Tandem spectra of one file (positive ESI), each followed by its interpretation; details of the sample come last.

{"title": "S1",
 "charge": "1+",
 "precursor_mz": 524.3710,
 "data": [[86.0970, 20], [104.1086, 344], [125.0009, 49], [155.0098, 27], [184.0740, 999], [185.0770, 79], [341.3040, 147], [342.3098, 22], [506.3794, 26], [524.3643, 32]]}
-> Fragments are those of a lysophosphatidylcholine. Mass fits LPC 18:0, C26H54NO7P, as [M+H]+. Retention 7.3 min.
Peak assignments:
- 125.0009 = C2H6O4P+
- 184.0740 = C5H15NO4P+

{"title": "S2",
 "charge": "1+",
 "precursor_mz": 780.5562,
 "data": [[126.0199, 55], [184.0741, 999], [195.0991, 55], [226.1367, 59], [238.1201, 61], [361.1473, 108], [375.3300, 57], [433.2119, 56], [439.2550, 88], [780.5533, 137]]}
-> phosphatidylcholine; PC 36:5; C44H78NO8P; [M+H]+. Retention 8.6 min.
Peak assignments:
- 184.0741 = C5H15NO4P+
- 238.1201 = C9H21NO4P+
- 780.5533 = precursor

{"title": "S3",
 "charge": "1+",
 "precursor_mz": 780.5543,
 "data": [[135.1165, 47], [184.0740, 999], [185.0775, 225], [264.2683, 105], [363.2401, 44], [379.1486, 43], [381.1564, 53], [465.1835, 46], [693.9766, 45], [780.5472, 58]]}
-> PC 36:5, C44H78NO8P, [M+H]+; phosphatidylcholine by its class-specific fragments. Retention 9.2 min.
Peak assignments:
- 135.1165 = C10H15+
- 184.0740 = C5H15NO4P+
- 264.2683 = C18H34N+
- 780.5472 = precursor

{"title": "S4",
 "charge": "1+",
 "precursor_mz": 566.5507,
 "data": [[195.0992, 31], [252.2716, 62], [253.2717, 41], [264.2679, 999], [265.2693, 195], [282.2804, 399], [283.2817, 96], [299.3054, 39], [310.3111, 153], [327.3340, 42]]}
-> ceramide; Cer 18:1;O2/18:0; C36H71NO3; [M+H]+. Retention 10.9 min.
Peak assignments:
- 264.2679 = C18H34N+
- 282.2804 = C18H36NO+
- 310.3111 = C20H40NO+

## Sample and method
Mass spectrometer: maXis
Preparation in this study: Synthetic standards diluted 1 in 50 and analysed by LC-MS/MS on a Bruker maXis instrument.
Sample: method: Bruker maXis, 1 in 50 dilution; run type: standard; material: cholic acid conjugated with phenylalanine
Title: Amino Acid Conjugate Bile Acids
Accession: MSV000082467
